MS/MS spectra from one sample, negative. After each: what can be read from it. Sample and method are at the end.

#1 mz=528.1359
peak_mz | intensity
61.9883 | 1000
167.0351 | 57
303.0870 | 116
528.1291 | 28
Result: Precursor ion composition C22H26NO14-; no structure assigned. CE 27.5.
Peak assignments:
- 303.0870 C16H15O6-
- 167.0351 C8H7O4-

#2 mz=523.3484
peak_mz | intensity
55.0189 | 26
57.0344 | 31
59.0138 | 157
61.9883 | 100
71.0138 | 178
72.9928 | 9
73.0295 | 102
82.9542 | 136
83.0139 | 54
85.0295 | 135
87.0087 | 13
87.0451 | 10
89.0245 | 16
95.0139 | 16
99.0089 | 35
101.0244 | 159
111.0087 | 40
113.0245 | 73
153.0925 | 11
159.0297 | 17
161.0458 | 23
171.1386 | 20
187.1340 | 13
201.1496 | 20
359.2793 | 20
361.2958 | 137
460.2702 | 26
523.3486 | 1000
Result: The ion is C26H51O10-. CE 27.5.
Peak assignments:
- 523.3486 C26H51O10- precursor
- 361.2958 C20H41O5-
- 201.1496 C11H21O3-
- 187.1340 C10H19O3-
- 171.1386 C10H19O2-
- 161.0458 C6H9O5-
- 159.0297 C6H7O5-
- 153.0925 C9H13O2-
- 113.0245 C5H5O3-
- 111.0087 C5H3O3-
- 101.0244 C4H5O3-
- 99.0089 C4H3O3-
- 95.0139 C5H3O2-
- 89.0245 C3H5O3-
- 87.0451 C4H7O2-
- 87.0087 C3H3O3-
- 85.0295 C4H5O2-
- 83.0139 C4H3O2-
- 73.0295 C3H5O2-
- 72.9928 C2HO3-
- 71.0138 C3H3O2-
- 59.0138 C2H3O2-
- 57.0344 C3H5O-
- 55.0189 C3H3O-

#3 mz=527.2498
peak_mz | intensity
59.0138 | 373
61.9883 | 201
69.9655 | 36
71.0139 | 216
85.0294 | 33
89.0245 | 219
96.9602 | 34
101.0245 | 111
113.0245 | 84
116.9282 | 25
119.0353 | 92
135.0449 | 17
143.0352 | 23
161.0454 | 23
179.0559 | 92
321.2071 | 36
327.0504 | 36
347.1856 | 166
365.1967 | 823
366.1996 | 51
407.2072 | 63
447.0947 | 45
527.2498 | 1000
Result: The ion is C26H39O11-. CE 27.5.
Peak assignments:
- 527.2498 C26H39O11- precursor
- 407.2072 C22H31O7-
- 365.1967 C20H29O6-
- 321.2071 C19H29O4-
- 179.0559 C6H11O6-
- 119.0353 C4H7O4-
- 113.0245 C5H5O3-
- 101.0245 C4H5O3-
- 89.0245 C3H5O3-
- 85.0294 C4H5O2-
- 71.0139 C3H3O2-
- 59.0138 C2H3O2-

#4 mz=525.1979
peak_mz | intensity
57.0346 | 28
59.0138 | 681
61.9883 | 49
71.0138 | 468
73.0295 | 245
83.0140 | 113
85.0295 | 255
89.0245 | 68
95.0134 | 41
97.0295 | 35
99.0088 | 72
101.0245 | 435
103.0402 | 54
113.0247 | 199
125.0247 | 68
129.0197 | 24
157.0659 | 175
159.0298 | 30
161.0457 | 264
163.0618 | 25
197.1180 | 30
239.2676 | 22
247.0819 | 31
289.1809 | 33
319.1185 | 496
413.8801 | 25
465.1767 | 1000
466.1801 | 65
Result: The ion is C25H33O12-. CE 27.5.
Peak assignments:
- 465.1767 C23H29O10-
- 319.1185 C17H19O6-
- 161.0457 C6H9O5-
- 157.0659 C11H9O-
- 125.0247 C6H5O3-
- 113.0247 C5H5O3-
- 103.0402 C4H7O3-
- 101.0245 C4H5O3-
- 99.0088 C4H3O3-
- 95.0134 C5H3O2-
- 89.0245 C3H5O3-
- 85.0295 C4H5O2-
- 83.0140 C4H3O2-
- 73.0295 C3H5O2-
- 71.0138 C3H3O2-
- 59.0138 C2H3O2-

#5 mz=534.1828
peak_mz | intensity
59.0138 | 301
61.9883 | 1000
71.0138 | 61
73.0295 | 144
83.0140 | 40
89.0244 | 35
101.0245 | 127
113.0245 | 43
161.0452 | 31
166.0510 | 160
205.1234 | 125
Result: The ion is best explained as C22H32NO14-. CE 27.5.
Peak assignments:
- 205.1234 C13H17O2-
- 166.0510 C8H8NO3-
- 113.0245 C5H5O3-
- 101.0245 C4H5O3-
- 83.0140 C4H3O2-
- 73.0295 C3H5O2-
- 71.0138 C3H3O2-
- 59.0138 C2H3O2-

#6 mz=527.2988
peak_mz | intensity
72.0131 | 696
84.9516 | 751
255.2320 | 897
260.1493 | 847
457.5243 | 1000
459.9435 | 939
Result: No confident match or formula. CE 27.5.

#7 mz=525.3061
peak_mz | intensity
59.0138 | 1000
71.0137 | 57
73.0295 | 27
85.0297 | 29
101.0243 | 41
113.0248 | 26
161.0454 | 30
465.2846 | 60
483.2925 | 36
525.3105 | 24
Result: C28H45O9-; most likely C28H46O9 as [M-H]-. No structure assigned. CE 27.5.
Peak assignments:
- 525.3105 C28H45O9- precursor
- 101.0243 C4H5O3-
- 71.0137 C3H3O2-
- 59.0138 C2H3O2-

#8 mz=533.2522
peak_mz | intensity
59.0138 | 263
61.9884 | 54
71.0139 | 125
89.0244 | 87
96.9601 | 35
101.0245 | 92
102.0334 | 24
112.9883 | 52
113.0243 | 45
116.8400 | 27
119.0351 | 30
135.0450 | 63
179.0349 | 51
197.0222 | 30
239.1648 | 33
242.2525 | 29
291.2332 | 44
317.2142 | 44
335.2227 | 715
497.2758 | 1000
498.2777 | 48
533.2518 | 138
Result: C26H42ClO9-; most likely C26H42O9 as [M+Cl]-. No structure assigned. CE 27.5.
Peak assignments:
- 533.2518 C26H42ClO9- precursor
- 497.2758 C26H41O9-
- 335.2227 C20H31O4-
- 291.2332 C19H31O2-
- 179.0349 C9H7O4-
- 135.0450 C8H7O2-
- 113.0243 C5H5O3-
- 112.9883 C4HO4-
- 101.0245 C4H5O3-
- 89.0244 C3H5O3-
- 71.0139 C3H3O2-
- 59.0138 C2H3O2-

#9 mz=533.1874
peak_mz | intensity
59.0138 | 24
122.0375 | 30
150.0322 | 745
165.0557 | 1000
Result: The ion is C23H33O14-. CE 27.5.
Peak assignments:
- 165.0557 C9H9O3-
- 150.0322 C8H6O3-•

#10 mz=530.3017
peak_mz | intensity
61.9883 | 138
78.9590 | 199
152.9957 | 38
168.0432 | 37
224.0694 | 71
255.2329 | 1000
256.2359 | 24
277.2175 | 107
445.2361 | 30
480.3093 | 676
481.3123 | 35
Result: The ion is C24H50ClNO7P-. Likely class: Glycerophospholipids. CE 27.5.
Peak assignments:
- 277.2175 C18H29O2-
- 255.2329 C16H31O2-

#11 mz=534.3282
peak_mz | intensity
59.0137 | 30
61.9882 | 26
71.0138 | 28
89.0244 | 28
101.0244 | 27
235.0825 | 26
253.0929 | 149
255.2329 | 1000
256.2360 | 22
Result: The ion is C26H48NO10-. CE 27.5.
Peak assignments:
- 255.2329 C16H31O2-
- 253.0929 C9H17O8-

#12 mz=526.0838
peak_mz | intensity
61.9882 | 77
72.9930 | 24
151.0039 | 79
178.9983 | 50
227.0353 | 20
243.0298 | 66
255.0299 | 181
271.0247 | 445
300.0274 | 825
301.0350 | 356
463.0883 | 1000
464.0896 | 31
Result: Not annotated. CE 27.5.

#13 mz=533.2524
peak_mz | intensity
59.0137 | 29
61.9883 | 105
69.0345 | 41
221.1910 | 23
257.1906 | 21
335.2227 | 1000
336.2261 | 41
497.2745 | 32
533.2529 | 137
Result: The ion is C26H42ClO9-. CE 27.5.
Peak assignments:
- 533.2529 C26H42ClO9- precursor
- 335.2227 C20H31O4-
- 69.0345 C4H5O-

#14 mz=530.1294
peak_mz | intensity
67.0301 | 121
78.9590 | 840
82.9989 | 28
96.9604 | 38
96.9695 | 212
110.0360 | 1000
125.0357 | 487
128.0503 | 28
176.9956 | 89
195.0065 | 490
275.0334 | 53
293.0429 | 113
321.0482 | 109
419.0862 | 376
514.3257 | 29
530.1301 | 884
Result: The ion is C19H25N5O11P-. Likely class: Pyrimidine nucleotides. CE 27.5.
Peak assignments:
- 530.1301 C19H25N5O11P- precursor
- 321.0482 C12H9N4O7-
- 195.0065 C5H8O6P-
- 176.9956 C5H6O5P-
- 125.0357 C5H5N2O2-
- 110.0360 C4H4N3O-
- 96.9695 H2O4P-
- 78.9590 O3P-
- 67.0301 C3H3N2-

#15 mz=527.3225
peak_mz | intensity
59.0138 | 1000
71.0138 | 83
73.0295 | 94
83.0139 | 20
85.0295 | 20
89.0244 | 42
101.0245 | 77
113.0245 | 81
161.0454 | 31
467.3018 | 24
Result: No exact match. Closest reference: a known compound, CC1(O)CC23CCC4C(C)(C)C(OC5OC(CO)C(O)C(O)C5O)CCC4(C)C2CCC1C3 ([M+HCOO]- 513.3069), shifted by +14.0157 (+CH2). That gives C27H46O7 ([M+HCOO]-). Likely change: one more CH2 (methylated form or homolog). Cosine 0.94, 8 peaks. CE 27.5.
Peak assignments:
- 467.3018 C26H43O7-
- 161.0454 C6H9O5-
- 113.0245 C5H5O3-
- 101.0245 C4H5O3-
- 85.0295 C4H5O2-
- 73.0295 C3H5O2-
- 71.0138 C3H3O2-
- 59.0138 C2H3O2-

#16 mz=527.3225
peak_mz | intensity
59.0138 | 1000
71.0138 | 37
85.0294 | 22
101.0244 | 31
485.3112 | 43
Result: The ion is C28H47O9-. Likely class: Prenol lipids. CE 27.5.
Peak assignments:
- 485.3112 C26H45O8-
- 59.0138 C2H3O2-

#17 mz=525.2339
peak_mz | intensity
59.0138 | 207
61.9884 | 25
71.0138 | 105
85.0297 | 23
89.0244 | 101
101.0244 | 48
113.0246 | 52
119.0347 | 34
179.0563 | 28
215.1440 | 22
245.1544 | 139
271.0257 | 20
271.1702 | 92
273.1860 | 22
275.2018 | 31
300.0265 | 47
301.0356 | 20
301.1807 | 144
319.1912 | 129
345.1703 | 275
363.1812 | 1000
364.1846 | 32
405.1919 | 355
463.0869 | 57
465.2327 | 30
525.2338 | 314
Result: C26H37O11-; most likely C26H38O11 as [M-H]-. No structure assigned. CE 27.5.
Peak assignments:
- 525.2338 C26H37O11- precursor
- 405.1919 C22H29O7-
- 363.1812 C20H27O6-
- 345.1703 C20H25O5-
- 319.1912 C19H27O4-
- 301.1807 C19H25O3-
- 271.1702 C18H23O2-
- 245.1544 C16H21O2-
- 113.0246 C5H5O3-
- 101.0244 C4H5O3-
- 89.0244 C3H5O3-
- 71.0138 C3H3O2-
- 59.0138 C2H3O2-

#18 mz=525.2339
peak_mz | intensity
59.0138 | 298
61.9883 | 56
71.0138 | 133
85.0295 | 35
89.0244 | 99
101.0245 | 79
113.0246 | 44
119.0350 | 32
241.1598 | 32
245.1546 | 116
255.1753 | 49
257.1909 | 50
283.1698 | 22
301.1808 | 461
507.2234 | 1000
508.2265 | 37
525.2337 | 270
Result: C26H37O11-; most likely C26H38O11 as [M-H]-. No structure assigned. CE 27.5.
Peak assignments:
- 525.2337 C26H37O11- precursor
- 507.2234 C26H35O10-
- 301.1808 C19H25O3-
- 257.1909 C18H25O-
- 255.1753 C18H23O-
- 245.1546 C16H21O2-
- 113.0246 C5H5O3-
- 101.0245 C4H5O3-
- 89.0244 C3H5O3-
- 71.0138 C3H3O2-
- 59.0138 C2H3O2-

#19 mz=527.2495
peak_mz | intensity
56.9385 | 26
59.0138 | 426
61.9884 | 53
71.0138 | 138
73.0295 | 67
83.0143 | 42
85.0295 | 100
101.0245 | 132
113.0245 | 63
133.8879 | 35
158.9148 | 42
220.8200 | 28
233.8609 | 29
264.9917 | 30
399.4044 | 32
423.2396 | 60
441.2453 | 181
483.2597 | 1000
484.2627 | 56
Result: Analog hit: a known compound | C=C1C(OC2OC(CO)C(O)C(O)C2O)CC2C(C)(C)C(O)CCC2(C)C1CCC(C)=CCOC(=O)CC(=O)O | [M-H]- | delta -42.0470 | -C3H6. Likely C26H40O11, observed as [M-H]-. The scaffold is a hypothesis. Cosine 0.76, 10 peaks. CE 27.5.
Peak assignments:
- 483.2597 C25H39O9-
- 423.2396 C23H35O7-
- 113.0245 C5H5O3-
- 101.0245 C4H5O3-
- 85.0295 C4H5O2-
- 83.0143 C4H3O2-
- 73.0295 C3H5O2-
- 71.0138 C3H3O2-
- 59.0138 C2H3O2-

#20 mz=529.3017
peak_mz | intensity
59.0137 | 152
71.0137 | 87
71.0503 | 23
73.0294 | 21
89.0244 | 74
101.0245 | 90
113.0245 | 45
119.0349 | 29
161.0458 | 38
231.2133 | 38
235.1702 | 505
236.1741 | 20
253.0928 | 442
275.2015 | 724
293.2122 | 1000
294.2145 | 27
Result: The ion is C27H45O10-. CE 27.5.
Peak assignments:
- 293.2122 C18H29O3-
- 275.2015 C18H27O2-
- 253.0928 C9H17O8-
- 235.1702 C15H23O2-
- 113.0245 C5H5O3-
- 101.0245 C4H5O3-
- 89.0244 C3H5O3-
- 71.0137 C3H3O2-
- 59.0137 C2H3O2-

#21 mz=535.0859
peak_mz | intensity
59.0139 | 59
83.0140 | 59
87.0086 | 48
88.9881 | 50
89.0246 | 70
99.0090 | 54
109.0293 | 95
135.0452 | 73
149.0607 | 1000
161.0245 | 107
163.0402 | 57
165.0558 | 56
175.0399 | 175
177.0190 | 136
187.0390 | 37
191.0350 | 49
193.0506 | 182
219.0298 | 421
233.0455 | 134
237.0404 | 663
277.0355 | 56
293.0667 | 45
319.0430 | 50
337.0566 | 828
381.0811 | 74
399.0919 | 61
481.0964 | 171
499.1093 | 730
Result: C21H24ClO14-; most likely C21H24O14 as [M+Cl]-. No structure assigned. CE 27.5.
Peak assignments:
- 499.1093 C21H23O14-
- 337.0566 C15H13O9-
- 293.0667 C14H13O7-
- 277.0355 C13H9O7-
- 237.0404 C11H9O6-
- 233.0455 C12H9O5-
- 219.0298 C11H7O5-
- 193.0506 C10H9O4-
- 191.0350 C10H7O4-
- 177.0190 C9H5O4-
- 175.0399 C10H7O3-
- 165.0558 C9H9O3-
- 163.0402 C9H7O3-
- 161.0245 C9H5O3-
- 149.0607 C9H9O2-
- 135.0452 C8H7O2-
- 109.0293 C6H5O2-
- 99.0090 C4H3O3-
- 89.0246 C3H5O3-
- 88.9881 C2HO4-
- 87.0086 C3H3O3-
- 83.0140 C4H3O2-
- 59.0139 C2H3O2-

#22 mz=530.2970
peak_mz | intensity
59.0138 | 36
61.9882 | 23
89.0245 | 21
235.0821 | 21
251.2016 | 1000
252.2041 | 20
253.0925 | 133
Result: Level 4: C26H44NO10-. CE 27.5.
Peak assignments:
- 253.0925 C9H17O8-
- 251.2016 C16H27O2-

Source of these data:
Study organism: Sagittaria trifolia
Acquired on: Q Exactive
Data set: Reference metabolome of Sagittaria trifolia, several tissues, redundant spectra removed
